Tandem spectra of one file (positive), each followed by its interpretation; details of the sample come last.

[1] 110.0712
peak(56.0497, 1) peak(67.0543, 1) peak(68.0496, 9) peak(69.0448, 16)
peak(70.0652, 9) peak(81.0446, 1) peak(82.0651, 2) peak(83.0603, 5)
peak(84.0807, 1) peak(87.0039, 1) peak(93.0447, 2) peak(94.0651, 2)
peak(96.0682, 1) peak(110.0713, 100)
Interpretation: Ion formula C5H8N3+; adduct and structure open. Estimated probability 1.00. Retention 651 s.
Peaks:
  56.0497: C3H6N+ loss of C2H2N2
  68.0496: C4H6N+ loss of CH2N2
  69.0448: C3H5N2+ loss of C2H3N
  70.0652: C4H8N+ loss of CN2
  81.0446: C4H5N2+ loss of CH3N
  83.0603: C4H7N2+ loss of HCN
  93.0447: C5H5N2+ loss of NH3
  110.0713: C5H8N3+ (precursor)

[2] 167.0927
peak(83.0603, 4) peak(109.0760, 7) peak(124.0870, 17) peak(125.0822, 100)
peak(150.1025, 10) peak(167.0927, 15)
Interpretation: Ion C7H11N4O+, likely [M+H]+ of C7H10N4O; structure open. Estimated probability 0.94. Retention 651 s.
Peaks:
  83.0603: C4H7N2+ loss of C3H4N2O
  109.0760: C6H9N2+ loss of CH2N2O
  124.0870: C6H10N3+ loss of HNCO
  125.0822: C5H9N4+ loss of C2H2O
  167.0927: C7H11N4O+ (precursor)
Chance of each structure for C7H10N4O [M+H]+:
  6% CC(=O)Nc1nc(C)nc(C)n1 (in silico)
  5% CC(=O)Nc1nnc(C)c(C)n1 (in silico)
  4% N-[6-(methylamino)pyrimidin-4-yl]acetamide, CNc1cc(NC(C)=O)ncn1
  85% none of these

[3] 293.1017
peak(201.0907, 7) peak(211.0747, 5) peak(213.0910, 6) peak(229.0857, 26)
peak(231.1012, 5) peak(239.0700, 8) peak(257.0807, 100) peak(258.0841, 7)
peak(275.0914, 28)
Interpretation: [M+H]+ of Altenuene (C15H16O6); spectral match. CC12CC(O)C(O)C=C1c1cc(OC)cc(O)c1C(=O)O2 Isomers are not excluded. Retention 651 s.
Peaks:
  201.0907: C13H13O2+ loss of C2H4O4
  211.0747: C14H11O2+ loss of CH6O4
  213.0910: C14H13O2+ loss of CH4O4
  229.0857: C14H13O3+ loss of CH2O2 + H2O
  231.1012: C14H15O3+ loss of CH2O3
  239.0700: C15H11O3+ loss of 3 H2O
  257.0807: C15H13O4+ loss of 2 H2O
  275.0914: C15H15O5+ loss of H2O

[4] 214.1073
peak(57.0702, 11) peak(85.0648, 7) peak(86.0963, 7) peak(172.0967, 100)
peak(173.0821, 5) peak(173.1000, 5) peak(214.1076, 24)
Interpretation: Ion formula C10H16NO4+; adduct and structure open. Estimated probability 1.00. Retention 651 s.
Peaks:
  57.0702: C4H9+
  85.0648: C5H9O+
  86.0963: C5H12N+
  172.0967: C8H14NO3+ loss of C2H2O
  214.1076: C10H16NO4+ (precursor)

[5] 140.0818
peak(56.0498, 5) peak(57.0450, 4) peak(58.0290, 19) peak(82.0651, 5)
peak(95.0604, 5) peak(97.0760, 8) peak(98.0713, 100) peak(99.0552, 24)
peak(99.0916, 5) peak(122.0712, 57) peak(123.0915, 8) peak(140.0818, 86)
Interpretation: Ion formula C6H10N3O+; adduct and structure open. Estimated probability 0.99. Retention 652 s.
Peaks:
  56.0498: C3H6N+ loss of C3H4N2O
  57.0450: C2H5N2+ loss of C4H5NO
  58.0290: C2H4NO+ loss of C4H6N2
  82.0651: C5H8N+ loss of CH2N2O
  95.0604: C5H7N2+ loss of CH3NO
  97.0760: C5H9N2+ loss of HNCO
  98.0713: C4H8N3+ loss of C2H2O
  99.0552: C4H7N2O+ loss of C2H3N
  122.0712: C6H8N3+ loss of H2O
  140.0818: C6H10N3O+ (precursor)

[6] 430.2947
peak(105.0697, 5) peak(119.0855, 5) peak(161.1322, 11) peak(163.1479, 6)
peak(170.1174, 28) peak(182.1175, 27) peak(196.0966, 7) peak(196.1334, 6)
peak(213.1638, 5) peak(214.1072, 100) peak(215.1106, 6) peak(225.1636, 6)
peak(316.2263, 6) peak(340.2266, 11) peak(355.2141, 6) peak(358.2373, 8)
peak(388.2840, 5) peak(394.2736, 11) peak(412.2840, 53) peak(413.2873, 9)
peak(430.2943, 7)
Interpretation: C26H39NO4, [M+H]+, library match (level 2). SMILES CCC(C)c1c(O)c(C(=O)C2C3C(C)CC(C)CC3C=CC2C2(C)OC2C)c(O)n1C. Retention 653 s.
Peaks:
  105.0697: C8H9+
  119.0855: C9H11+
  161.1322: C12H17+
  163.1479: C12H19+
  170.1174: C9H16NO2+ (*c1c(O)c(C(C)CC)n(C)c1O)
  182.1175: C10H16NO2+
  196.0966: C10H14NO3+ (*C(=O)c1c(O)c(C(C)CC)n(C)c1O)
  196.1334: C11H18NO2+
  213.1638: C16H21+
  214.1072: C10H16NO4+
  225.1636: C17H21+
  316.2263: C20H30NO2+
  340.2266: C22H30NO2+ loss of C4H10O2
  358.2373: C22H32NO3+ (*C1C=CC2CC(C)CC(C)C2C1C(=O)c1c(O)c(C(C)CC)n(C)c1O)
  388.2840: C24H38NO3+ loss of C2H2O
  394.2736: C26H36NO2+ loss of 2 H2O
  412.2840: C26H38NO3+ loss of H2O
  430.2943: C26H40NO4+ (precursor)

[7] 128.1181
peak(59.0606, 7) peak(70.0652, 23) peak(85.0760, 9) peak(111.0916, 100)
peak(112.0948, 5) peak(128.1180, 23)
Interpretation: Ion formula C6H14N3+; adduct and structure open. Estimated probability 1.00. Retention 653 s.
Peaks:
  59.0606: C2H7N2+ loss of C4H7N
  70.0652: C4H8N+ loss of C2H6N2
  85.0760: C4H9N2+ loss of C2H5N
  111.0916: C6H11N2+ loss of NH3
  128.1180: C6H14N3+ (precursor)
Chance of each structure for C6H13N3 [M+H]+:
  10% 2-(2-methyl-4,5-dihydroimidazol-1-yl)ethanamine, CC1=NCCN1CCN
  90% none of these

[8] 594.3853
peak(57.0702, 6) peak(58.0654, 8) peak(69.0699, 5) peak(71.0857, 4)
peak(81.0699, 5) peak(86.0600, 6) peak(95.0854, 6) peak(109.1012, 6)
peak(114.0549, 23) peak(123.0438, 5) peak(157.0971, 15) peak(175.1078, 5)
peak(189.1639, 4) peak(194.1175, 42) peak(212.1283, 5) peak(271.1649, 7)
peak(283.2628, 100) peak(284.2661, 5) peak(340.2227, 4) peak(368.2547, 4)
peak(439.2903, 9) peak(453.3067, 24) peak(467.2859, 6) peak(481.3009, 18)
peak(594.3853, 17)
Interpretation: Ion C30H52N5O7+, likely [M+H]+ of C30H51N5O7; structure open. Class: Peptidomimetics. Estimated probability 0.95. Retention 653 s.
Peaks:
  57.0702: C4H9+
  58.0654: C3H8N+
  69.0699: C5H9+
  71.0857: C5H11+
  81.0699: C6H9+
  86.0600: C4H8NO+
  95.0854: C7H11+
  109.1012: C8H13+
  114.0549: C5H8NO2+
  123.0438: C7H7O2+
  157.0971: C7H13N2O2+
  175.1078: C7H15N2O3+
  189.1639: C14H21+
  194.1175: C11H16NO2+
  212.1283: C11H18NO3+
  271.1649: C13H23N2O4+
  283.2628: C18H35O2+
  340.2227: C17H30N3O4+
  368.2547: C19H34N3O4+
  439.2903: C22H39N4O5+
  453.3067: C23H41N4O5+
  467.2859: C23H39N4O6+
  481.3009: C24H41N4O6+
  594.3853: C30H52N5O7+ (precursor)

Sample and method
Sample origin: Alternaria
MS platform: Q Exactive
Preparation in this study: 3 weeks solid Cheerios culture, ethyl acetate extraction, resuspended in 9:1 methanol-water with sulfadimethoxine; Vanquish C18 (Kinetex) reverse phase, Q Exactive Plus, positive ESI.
Time: 3 weeks
Extract: ethyl acetate
Method: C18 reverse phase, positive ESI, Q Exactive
Material: fungal culture extract
Project: Chemical and Genetic Fungal Diversity
Tags: LCMS, ALTERNARIA
Repository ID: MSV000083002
